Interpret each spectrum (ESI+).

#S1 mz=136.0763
strong (>30%): 91.0545 [C7H7+ loss of CH3NO] 136.0763 [C8H10NO+ precursor]
medium (5-30%): 93.0702 [C7H9+ loss of HNCO] 107.0858 108.0813 [C7H10N+ loss of CO] 118.0655 [C8H8N+ loss of H2O] 128.9513
weak (<5%): 50.0419 55.9351 78.0811 81.0704 [C6H9+ loss of C2HNO] 91.8877 94.0655 [C6H8N+ loss of C2H2O] 95.0607 103.0156 109.0764 126.1283
Result: The ion is C8H10NO+. tR 2.9 min.

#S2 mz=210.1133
strong (>30%): 124.0762 [C7H10NO+ loss of C4H6O2] 194.1184 210.1131 [C11H16NO3+ precursor]
medium (5-30%): 55.0548 [C4H7+] 83.0858 [C6H11+] 95.0858 [C7H11+] 96.0810 [C6H10N+] 123.0808 [C8H11O+ loss of C3H5NO2] 124.1126 [C8H14N+ loss of C3H2O3] 125.0795 126.0919 [C7H12NO+ loss of C4H4O2] 138.1284 [C9H16N+ loss of C2O3] 152.1075 [C9H14NO+ loss of C2H2O2] 164.1075 [C10H14NO+ loss of CH2O2] 165.0914 [C10H13O2+ loss of CH3NO] 166.1231 [C10H16NO+ loss of CO2] 192.1026 [C11H14NO2+ loss of H2O]
weak (<5%): 97.1015 [C7H13+] 140.1075 165.1108 167.0945 168.1028
Result: The ion is C11H16NO3+. tR 2.9 min.

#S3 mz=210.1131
strong (>30%): 210.1131 [C11H16NO3+ precursor]
medium (5-30%): 136.0763 [C8H10NO+ loss of C3H6O2] 150.0918 [C9H12NO+ loss of C2H4O2] 164.1075 [C10H14NO+ loss of CH2O2]
weak (<5%): 55.0548 [C4H7+] 75.0267 79.0547 [C6H7+] 81.0702 [C6H9+] 83.0495 [C5H7O+] 83.0858 [C6H11+] 105.0701 [C8H9+] 124.0764 [C7H10NO+ loss of C4H6O2] 126.0918 [C7H12NO+ loss of C4H4O2] 151.0392 [C8H7O3+ loss of C3H9N] 159.9043 165.0551 [C9H9O3+ loss of C2H7N] 165.1107 166.1236 [C10H16NO+ loss of CO2] 182.1180 [C10H16NO2+ loss of CO] 192.1029 [C11H14NO2+ loss of H2O] 193.1055 194.1181
Result: The ion is C11H16NO3+. tR 3.3 min.

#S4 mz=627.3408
strong (>30%): 377.1715 [C19H25N2O6+]
medium (5-30%): 55.0549 [C4H7+] 83.0859 [C6H11+] 126.0918 [C7H12NO+] 166.0867 [C9H12NO2+] 180.1023 [C10H14NO2+] 191.0560 [C7H11O6+] 202.0847 292.1193 [C15H18NO5+] 299.1394 [C17H19N2O3+] 303.1713 [C17H23N2O3+] 327.1322 359.1620 [C19H23N2O5+] 378.1748 466.2342 [C26H32N3O5+] 502.2557 [C26H36N3O7+] 503.2582
weak (<5%): 132.0424 168.1019 [C9H14NO2+] 287.1397 [C16H19N2O3+] 363.1567 [C18H23N2O6+] 377.1469
Result: C33H47N4O8+; most likely C33H46N4O8 as [M+H]+. No structure assigned. Likely class: Tetrapyrroles and derivatives. tR 3.6 min.

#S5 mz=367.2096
strong (>30%): 367.2100 [C16H27N6O4+ precursor]
medium (5-30%): 180.1026 [C10H14NO2+] 188.0714 [C11H10NO2+] 194.0821 [C10H12NO3+] 212.0922 [C10H14NO4+]
weak (<5%): 81.0702 [C6H9+] 83.0858 [C6H11+] 84.0810 [C5H10N+] 107.0494 [C7H7O+] 108.0810 [C7H10N+] 124.0762 [C7H10NO+] 126.0919 [C7H12NO+] 148.1128 [C10H14N+] 159.0924 [C10H11N2+] 166.0868 [C9H12NO2+] 168.1024 [C9H14NO2+] 180.0660 [C9H10NO3+] 190.0869 [C11H12NO2+] 206.1181 [C12H16NO2+] 289.1557 323.1407 349.1991 [C16H25N6O3+ loss of H2O]
Result: Ion C16H27N6O4+; neutral C16H26N6O4, RDBE 7; structure open. tR 3.2 min.

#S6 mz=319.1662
strong (>30%): 148.0762 [C9H10NO+] 166.0867 [C9H12NO2+] 194.0820 [C10H12NO3+] 273.1603 [C16H21N2O2+ loss of CH2O2]
medium (5-30%): 124.0762 [C7H10NO+] 149.0795 167.0900 195.0853 274.1638 301.1553 [C17H21N2O3+ loss of H2O]
weak (<5%): 126.0918 132.0814 135.0684 136.0763 176.0711 231.1497 [C14H19N2O+ loss of C3H4O3] 259.1447 291.1710 302.1591 319.1661 [C17H23N2O4+ precursor]
Result: The ion is C17H23N2O4+. tR 3.2 min.

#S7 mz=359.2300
strong (>30%): 70.0656 [C4H8N+] 72.0812 [C4H10N+] 86.0967 [C5H12N+] 143.1184 [C7H15N2O+]
medium (5-30%): 84.0447 [C4H6NO+] 84.0811 [C5H10N+] 102.0553 [C4H8NO2+] 110.0716 [C5H8N3+] 116.0708 [C5H10NO2+] 117.1025 [C5H13N2O+] 120.0813 [C8H10N+] 129.1028 [C6H13N2O+] 132.1025 [C6H14NO2+] 171.1132 [C8H15N2O2+] 189.1240 [C8H17N2O3+] 197.1291 [C10H17N2O2+] 201.1242 [C9H17N2O3+] 228.1351 [C10H18N3O3+] 229.1189 [C10H17N2O4+] 243.1349 [C11H19N2O4+] 247.1116 299.0558
Result: C16H31N4O5+; most likely C16H30N4O5 as [M+H]+. No structure assigned. tR 2.3 min.

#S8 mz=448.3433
strong (>30%): 325.1554 430.3324 [C27H44NO3+ loss of H2O] 431.3357
medium (5-30%): 128.0711 [C6H10NO2+] 180.1026 [C10H14NO2+]
weak (<5%): 83.0858 91.8867 91.8890 95.0493 95.0858 100.0760 107.0495 107.0859 110.0715 126.0919 [C7H12NO+] 134.0276 136.0625 168.1025 273.2219 [C19H29O+] 278.1027 305.0594 324.1470
Result: The ion is C27H46NO4+. Likely class: Steroids and steroid derivatives. tR 3.5 min.

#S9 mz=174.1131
strong (>30%): 156.1023 [C8H14NO2+ loss of H2O]
medium (5-30%): 57.0705 [C4H9+] 69.0703 [C5H9+] 86.0967 [C5H12N+ loss of C3H4O3] 90.0552 [C3H8NO2+ loss of C5H8O] 95.0858 [C7H11+ loss of CH5NO3] 97.0650 [C6H9O+ loss of C2H7NO2] 106.9923 125.0030 126.0919 [C7H12NO+ loss of CH4O2] 128.1076 [C7H14NO+ loss of CH2O2] 138.0919 [C8H12NO+ loss of 2 H2O] 157.1058 174.1131 [C8H16NO3+ precursor]
weak (<5%): 72.0813 91.8878 100.1122 110.0603 110.0967 [C7H12N+ loss of CH2O2 + H2O] 111.0809 139.0758 [C8H11O2+ loss of H2O + NH3] 158.0032
Result: C8H16NO3+; most likely C8H15NO3 as [M+H]+. No structure assigned. tR 2.2 min.
Possible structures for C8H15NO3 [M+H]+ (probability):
  N-acetyl-l-leucine, CC(=O)NC(CC(C)C)C(=O)O 0.08
  acetyl (2S,3S)-2-amino-3-methylpentanoate, CCC(C)C(N)C(=O)OC(C)=O 0.04
  N-Acetyl-allo-isoleucine, CCC(C)C(NC(C)=O)C(=O)O 0.04
  N-acetyl-d-norleucine, CCCCC(NC(C)=O)C(=O)O 0.03
  other 0.81

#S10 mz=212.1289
strong (>30%): 55.0548 [C4H7+] 83.0858 [C6H11+] 126.0918 [C7H12NO+ loss of C4H6O2] 194.1184 [C11H16NO2+ loss of H2O] 212.1288 [C11H18NO3+ precursor]
medium (5-30%): 81.0702 [C6H9+] 88.0759 [C4H10NO+] 97.1015 [C7H13+] 98.0603 [C5H8NO+] 107.0857 [C8H11+] 124.1125 [C8H14N+ loss of C3H4O3] 125.0601 [C7H9O2+ loss of C4H9NO] 125.0965 [C8H13O+ loss of C3H5NO2] 127.0952 138.1283 [C9H16N+ loss of C2H2O3] 139.1123 [C9H15O+ loss of C2H3NO2] 147.1174 152.1074 [C9H14NO+ loss of C2H4O2] 166.1232 [C10H16NO+ loss of CH2O2] 167.1071 [C10H15O2+ loss of CH3NO] 195.1024 [C11H15O3+ loss of NH3] 195.1219
Result: The ion is C11H18NO3+. tR 3.1 min.

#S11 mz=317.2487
strong (>30%): 165.0915 [C10H13O2+]
medium (5-30%): 69.0705 [C5H9+] 71.0861 [C5H11+] 81.0338 [C5H5O+] 81.0702 [C6H9+] 93.0701 [C7H9+] 95.0496 [C6H7O+] 95.0860 [C7H11+] 99.0809 [C6H11O+] 105.0704 [C8H9+] 107.0860 [C8H11+] 109.1017 [C8H13+] 119.0862 [C9H11+] 121.1018 [C9H13+] 149.0967 [C10H13O+] 163.1125 [C11H15O+] 177.0921 [C11H13O2+] 203.1076 [C13H15O2+] 283.1699 301.1806 301.2165 [C20H29O2+ loss of CH4] 317.2485 [C21H33O2+ precursor]
Result: The ion is C21H33O2+. tR 4.3 min.

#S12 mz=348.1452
strong (>30%): 123.0445 [C7H7O2+] 147.0446 [C9H7O2+] 149.0602 [C9H9O2+] 295.0972 [C18H15O4+ loss of 2 H2O + NH3] 313.1077 [C18H17O5+ loss of H2O + NH3]
medium (5-30%): 95.0494 [C6H7O+] 148.0478 150.0635 165.0551 [C9H9O3+] 180.1025 [C10H14NO2+] 253.0866 [C16H13O3+ loss of C2H9NO3] 277.0865 [C18H13O3+ loss of H9NO3] 278.0894 288.1223 296.1006 314.1111
weak (<5%): 121.0288 121.0650 124.0479 243.0881 267.1019 [C17H15O3+ loss of CH7NO3] 271.0969
Result: C18H22NO6+; most likely C18H18O6 as [M+NH4]+. No structure assigned. tR 3.0 min.
Possible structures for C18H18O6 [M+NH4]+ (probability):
  O=C(O)CC(c1cccc(O)c1)C(CC(=O)O)c1cccc(O)c1 (in silico) 0.12
  O=C(O)CCc1ccc(Oc2cc(CCC(=O)O)ccc2O)cc1 0.04
  other 0.84

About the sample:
Organism: Homo sapiens
Instrument: Q Exactive
Preparation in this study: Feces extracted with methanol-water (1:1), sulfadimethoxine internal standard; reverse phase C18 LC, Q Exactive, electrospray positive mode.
Extract: methanol-water (1:1)
Material: feces
Material form: aqueous
Treatment: omnivore diet
Method: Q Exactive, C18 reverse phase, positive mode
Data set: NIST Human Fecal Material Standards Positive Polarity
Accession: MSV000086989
